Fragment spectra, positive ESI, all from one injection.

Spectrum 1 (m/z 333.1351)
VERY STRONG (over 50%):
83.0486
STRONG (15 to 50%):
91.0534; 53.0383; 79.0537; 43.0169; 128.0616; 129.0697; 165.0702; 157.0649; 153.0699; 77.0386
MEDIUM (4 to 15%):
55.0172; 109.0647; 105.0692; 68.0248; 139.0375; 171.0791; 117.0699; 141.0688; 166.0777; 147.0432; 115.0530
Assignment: Composition C18H21O6+; not identified further. tR 321 s.
Fragment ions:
  43.0169 C2H3O+
  53.0383 C4H5+
  55.0172 C3H3O+
  77.0386 C6H5+
  79.0537 C6H7+
  83.0486 C5H7O+
  91.0534 C7H7+
  105.0692 C8H9+
  109.0647 C7H9O+
  115.0530 C9H7+
  117.0699 C9H9+
  128.0616 C10H8+•
  129.0697 C10H9+
  139.0375 C7H7O3+
  141.0688 C11H9+
  147.0432 C9H7O2+
  153.0699 C12H9+
  157.0649 C11H9O+
  165.0702 C13H9+
  171.0791 C12H11O+

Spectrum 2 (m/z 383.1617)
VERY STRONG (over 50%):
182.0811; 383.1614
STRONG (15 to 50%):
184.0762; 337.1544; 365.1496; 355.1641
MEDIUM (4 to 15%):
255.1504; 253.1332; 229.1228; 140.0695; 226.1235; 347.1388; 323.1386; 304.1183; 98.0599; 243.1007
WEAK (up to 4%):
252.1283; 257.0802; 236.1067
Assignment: Ion C21H23N2O5+; neutral C21H22N2O5, RDBE 12; structure open. tR 326 s.
Fragment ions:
  98.0599 C5H8NO+
  140.0695 C7H10NO2+
  182.0811 C9H12NO3+
  184.0762 C12H10NO+
  226.1235 C15H16NO+
  229.1228 C15H17O2+
  243.1007 C15H15O3+
  253.1332 C16H17N2O+
  304.1183 C16H18NO5+ loss of C5H5N
  323.1386 C19H19N2O3+ loss of C2H4O2
  337.1544 C20H21N2O3+ loss of CH2O2
  347.1388 C21H19N2O3+ loss of 2 H2O
  355.1641 C20H23N2O4+ loss of CO
  365.1496 C21H21N2O4+ loss of H2O
  383.1614 C21H23N2O5+ precursor

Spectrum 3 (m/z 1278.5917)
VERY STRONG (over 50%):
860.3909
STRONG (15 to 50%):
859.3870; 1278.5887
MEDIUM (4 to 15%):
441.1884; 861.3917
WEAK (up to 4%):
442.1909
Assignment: Unknown. tR 328 s.

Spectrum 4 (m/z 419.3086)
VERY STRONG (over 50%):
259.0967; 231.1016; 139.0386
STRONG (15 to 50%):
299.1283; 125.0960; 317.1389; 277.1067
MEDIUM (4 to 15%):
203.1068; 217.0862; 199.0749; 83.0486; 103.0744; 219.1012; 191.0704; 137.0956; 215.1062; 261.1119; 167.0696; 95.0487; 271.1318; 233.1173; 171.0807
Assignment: Unassigned. tR 332 s.

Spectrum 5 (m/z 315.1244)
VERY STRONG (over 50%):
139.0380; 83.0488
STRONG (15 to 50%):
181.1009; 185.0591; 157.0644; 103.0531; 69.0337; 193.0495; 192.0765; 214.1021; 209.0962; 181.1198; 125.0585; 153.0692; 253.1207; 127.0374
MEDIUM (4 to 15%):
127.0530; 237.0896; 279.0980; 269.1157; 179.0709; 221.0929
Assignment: C18H19O5+; most likely C18H18O5 as [M+H]+. No structure assigned. tR 334 s.
Fragment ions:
  69.0337 C4H5O+
  83.0488 C5H7O+
  103.0531 C8H7+
  125.0585 C7H9O2+
  127.0530 C10H7+
  139.0380 C7H7O3+
  153.0692 C12H9+
  157.0644 C11H9O+
  179.0709 C10H11O3+
  181.1009 C14H13+
  185.0591 C12H9O2+
  192.0765 C11H12O3+•
  193.0495 C10H9O4+
  209.0962 C15H13O+
  237.0896 C16H13O2+ loss of C2H6O3
  253.1207 C17H17O2+ loss of CH2O3
  269.1157 C17H17O3+ loss of CH2O2
Candidates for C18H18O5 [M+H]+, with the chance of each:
  COc1cc(=O)oc(C=CC=CC=CC=CC=CC(=O)O)c1C (in silico) 6%
  COc1cc(C=CC=CC=CC=CC=CC(=O)O)oc(=O)c1C (in silico) 4%
  not listed 90%

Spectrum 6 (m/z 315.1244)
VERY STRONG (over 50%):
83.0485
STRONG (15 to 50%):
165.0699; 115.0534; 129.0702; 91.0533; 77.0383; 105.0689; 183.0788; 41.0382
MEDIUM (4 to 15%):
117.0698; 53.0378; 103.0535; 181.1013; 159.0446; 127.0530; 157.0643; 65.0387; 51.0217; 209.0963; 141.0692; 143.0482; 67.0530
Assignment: C18H19O5+; most likely C18H18O5 as [M+H]+. No structure assigned. tR 334 s.
Fragment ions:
  41.0382 C3H5+
  51.0217 C4H3+
  53.0378 C4H5+
  65.0387 C5H5+
  67.0530 C5H7+
  77.0383 C6H5+
  83.0485 C5H7O+
  91.0533 C7H7+
  103.0535 C8H7+
  105.0689 C8H9+
  115.0534 C9H7+
  117.0698 C9H9+
  127.0530 C10H7+
  129.0702 C10H9+
  141.0692 C11H9+
  143.0482 C10H7O+
  157.0643 C11H9O+
  159.0446 C10H7O2+
  165.0699 C13H9+
  181.1013 C14H13+
  183.0788 C13H11O+
  209.0963 C15H13O+

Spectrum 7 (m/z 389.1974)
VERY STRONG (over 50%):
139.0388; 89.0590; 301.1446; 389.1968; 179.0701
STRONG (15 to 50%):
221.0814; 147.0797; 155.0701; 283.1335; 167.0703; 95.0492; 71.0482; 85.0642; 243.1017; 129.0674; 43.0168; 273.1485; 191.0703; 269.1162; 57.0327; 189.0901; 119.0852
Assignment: C22H28O6, [M+H]+: 7-desmethylcitreoviridin or an isomer (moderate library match). COc1cc(=O)oc(C=CC=CC=CC=CC2(C)OC(C)C(C)(O)C2O)c1C. tR 340 s.
Fragment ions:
  43.0168 C2H3O+
  71.0482 C4H7O+
  95.0492 C6H7O+
  119.0852 C9H11+
  139.0388 C7H7O3+
  147.0797 C10H11O+
  155.0701 C8H11O3+
  167.0703 C9H11O3+
  179.0701 C10H11O3+
  189.0901 C12H13O2+
  191.0703 C11H11O3+
  221.0814 C12H13O4+
  243.1017 C15H15O3+
  273.1485 C17H21O3+
  283.1335 C18H19O3+
  301.1446 C18H21O4+ loss of C4H8O2
  389.1968 C22H29O6+ precursor

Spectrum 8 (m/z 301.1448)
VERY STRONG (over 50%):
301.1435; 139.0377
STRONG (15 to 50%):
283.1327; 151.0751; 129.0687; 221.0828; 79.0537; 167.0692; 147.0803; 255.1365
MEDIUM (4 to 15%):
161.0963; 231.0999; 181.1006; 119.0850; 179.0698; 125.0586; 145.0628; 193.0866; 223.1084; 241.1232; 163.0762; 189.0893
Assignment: Composition C18H21O4+; not identified further. Possibly formed in the source. tR 344 s.
Fragment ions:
  79.0537 C6H7+
  119.0850 C9H11+
  125.0586 C7H9O2+
  129.0687 C10H9+
  139.0377 C7H7O3+
  147.0803 C10H11O+
  151.0751 C9H11O2+
  161.0963 C11H13O+
  167.0692 C9H11O3+
  179.0698 C10H11O3+
  181.1006 C14H13+
  189.0893 C12H13O2+
  193.0866 C11H13O3+
  231.0999 C14H15O3+ loss of C4H6O
  241.1232 C16H17O2+ loss of C2H4O2
  255.1365 C17H19O2+ loss of CH2O2
  283.1327 C18H19O3+ loss of H2O
  301.1435 C18H21O4+ precursor

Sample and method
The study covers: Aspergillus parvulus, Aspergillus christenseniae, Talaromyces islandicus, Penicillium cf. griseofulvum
Instrument: 6545 Q-TOF LC/MS
Dataset: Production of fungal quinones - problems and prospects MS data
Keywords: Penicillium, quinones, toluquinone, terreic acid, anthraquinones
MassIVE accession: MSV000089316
